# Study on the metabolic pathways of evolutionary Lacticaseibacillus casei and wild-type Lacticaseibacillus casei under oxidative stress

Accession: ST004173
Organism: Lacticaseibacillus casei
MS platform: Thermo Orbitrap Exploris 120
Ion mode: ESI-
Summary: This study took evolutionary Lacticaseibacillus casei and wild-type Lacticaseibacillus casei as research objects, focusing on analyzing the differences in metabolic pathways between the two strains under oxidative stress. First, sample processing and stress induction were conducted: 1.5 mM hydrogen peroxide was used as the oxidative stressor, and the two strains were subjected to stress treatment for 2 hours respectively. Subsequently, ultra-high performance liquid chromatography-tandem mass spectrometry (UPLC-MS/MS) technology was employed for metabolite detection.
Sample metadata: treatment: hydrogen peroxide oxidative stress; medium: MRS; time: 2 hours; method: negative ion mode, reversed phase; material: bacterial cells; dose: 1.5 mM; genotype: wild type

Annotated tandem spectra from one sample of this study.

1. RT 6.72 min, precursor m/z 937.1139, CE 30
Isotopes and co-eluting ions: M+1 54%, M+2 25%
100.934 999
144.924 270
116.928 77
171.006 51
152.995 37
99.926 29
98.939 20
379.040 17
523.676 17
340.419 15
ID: No annotation.

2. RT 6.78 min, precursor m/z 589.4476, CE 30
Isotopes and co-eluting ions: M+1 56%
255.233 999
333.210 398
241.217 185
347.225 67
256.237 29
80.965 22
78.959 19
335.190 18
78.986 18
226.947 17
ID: Unassigned.

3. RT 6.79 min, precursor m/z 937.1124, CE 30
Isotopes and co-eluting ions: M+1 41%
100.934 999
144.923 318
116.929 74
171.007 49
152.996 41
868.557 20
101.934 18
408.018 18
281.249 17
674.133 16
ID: No confident match or formula.

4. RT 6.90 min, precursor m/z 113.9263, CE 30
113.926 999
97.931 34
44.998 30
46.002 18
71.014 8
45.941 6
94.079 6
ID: Not annotated.

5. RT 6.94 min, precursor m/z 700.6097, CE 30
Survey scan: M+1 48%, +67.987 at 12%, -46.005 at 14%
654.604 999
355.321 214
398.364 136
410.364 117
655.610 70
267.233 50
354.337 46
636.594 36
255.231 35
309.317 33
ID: Ion formula C41H82NO7-; adduct and structure open. Estimated probability 1.00.
Assigned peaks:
- 267.233 = C17H31O2-
- 354.337 = C22H44NO2-
- 355.321 = C22H43O3-
- 398.364 = C24H48NO3-
- 410.364 = C25H48NO3-
- 654.604 = C40H80NO5- (loss of CH2O2)

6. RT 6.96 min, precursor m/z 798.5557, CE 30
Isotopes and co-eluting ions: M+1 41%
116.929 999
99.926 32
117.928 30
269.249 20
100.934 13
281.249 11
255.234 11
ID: No annotation.

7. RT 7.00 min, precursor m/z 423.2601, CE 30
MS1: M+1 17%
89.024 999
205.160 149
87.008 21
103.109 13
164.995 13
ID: The ion is best explained as C20H39O9-.
Assigned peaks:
- 89.024 = C3H5O3-
- 205.160 = C14H21O-

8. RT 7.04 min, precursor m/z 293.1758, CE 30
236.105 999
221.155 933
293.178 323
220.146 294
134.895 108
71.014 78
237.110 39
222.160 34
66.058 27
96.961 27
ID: Formula only (level 4): ion C17H25O4-; adduct uncertain.
Assigned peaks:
- 71.014 = C3H3O2-
- 220.146 = C14H20O2-•
- 221.155 = C14H21O2- (loss of C3H4O2)
- 236.105 = C13H16O4-•
- 293.178 = C17H25O4- (precursor)

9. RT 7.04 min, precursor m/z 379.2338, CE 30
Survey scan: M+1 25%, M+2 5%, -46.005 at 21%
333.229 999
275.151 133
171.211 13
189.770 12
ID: Ion formula C18H35O8-; adduct and structure open. Estimated probability 0.98.
Assigned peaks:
- 275.151 = C13H23O6- (loss of C5H12O2)
- 333.229 = C17H33O6- (loss of CH2O2)

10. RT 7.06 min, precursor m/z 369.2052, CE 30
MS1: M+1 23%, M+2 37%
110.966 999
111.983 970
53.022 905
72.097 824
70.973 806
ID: No annotation.

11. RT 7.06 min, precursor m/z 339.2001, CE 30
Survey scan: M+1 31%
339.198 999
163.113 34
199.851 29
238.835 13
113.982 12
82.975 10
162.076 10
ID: No annotation.

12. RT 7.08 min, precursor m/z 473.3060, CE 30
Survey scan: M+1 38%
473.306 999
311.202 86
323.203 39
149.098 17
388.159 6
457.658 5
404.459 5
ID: Ion formula C32H41O3-; adduct and structure open. Estimated probability 0.98.
Assigned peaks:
- 149.098 = C10H13O-
- 311.202 = C21H27O2- (loss of C11H14O)
- 473.306 = C32H41O3- (precursor)

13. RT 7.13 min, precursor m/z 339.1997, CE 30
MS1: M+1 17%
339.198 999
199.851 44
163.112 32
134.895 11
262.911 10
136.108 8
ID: Unassigned.

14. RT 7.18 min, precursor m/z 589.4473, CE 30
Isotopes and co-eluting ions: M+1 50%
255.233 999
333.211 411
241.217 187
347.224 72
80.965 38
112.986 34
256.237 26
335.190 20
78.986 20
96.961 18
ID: Not annotated.

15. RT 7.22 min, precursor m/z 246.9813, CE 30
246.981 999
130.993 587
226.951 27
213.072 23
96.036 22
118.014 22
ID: No annotation.

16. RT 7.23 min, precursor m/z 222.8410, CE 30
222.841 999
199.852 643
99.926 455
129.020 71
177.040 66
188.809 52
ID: No confident match or formula.

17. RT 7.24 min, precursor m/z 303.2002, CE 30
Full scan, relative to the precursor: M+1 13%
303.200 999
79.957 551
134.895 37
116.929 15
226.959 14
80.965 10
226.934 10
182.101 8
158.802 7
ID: Ion C16H31O3S-, likely [M-H]- of C16H32O3S; structure open. Likely class: Organic sulfonic acids and derivatives. Estimated probability 0.96.
Candidates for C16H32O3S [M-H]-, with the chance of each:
- hexadec-2-ene-1-sulfonic acid, CCCCCCCCCCCCCC=CCS(=O)(=O)O 0.44
- other 0.56

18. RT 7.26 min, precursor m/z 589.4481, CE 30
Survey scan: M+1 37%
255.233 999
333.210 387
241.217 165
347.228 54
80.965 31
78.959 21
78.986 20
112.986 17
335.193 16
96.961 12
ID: Unknown.

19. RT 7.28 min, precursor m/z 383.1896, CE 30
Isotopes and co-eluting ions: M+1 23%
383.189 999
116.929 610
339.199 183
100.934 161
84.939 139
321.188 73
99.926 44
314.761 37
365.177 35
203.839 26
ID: No confident match or formula.

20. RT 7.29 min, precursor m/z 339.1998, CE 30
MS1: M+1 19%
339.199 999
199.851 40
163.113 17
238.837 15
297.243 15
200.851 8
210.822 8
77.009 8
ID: Unknown.

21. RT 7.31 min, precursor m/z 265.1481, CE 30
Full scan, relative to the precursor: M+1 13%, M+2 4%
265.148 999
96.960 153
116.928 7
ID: [M-H]- of C12H26O4S: Dodecyl sulfate, CCCCCCCCCCCCOS(=O)(=O)O, or an isomer much like it. Likely class: Organic sulfuric acids and derivatives. Estimated probability 0.91.
Assigned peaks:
- 96.960 = HO4S- (loss of C12H24)
- 265.148 = C12H25O4S- (precursor)
Candidates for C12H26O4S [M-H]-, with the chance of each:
- Dodecyl sulfate, CCCCCCCCCCCCOS(=O)(=O)O 0.91
- other 0.09
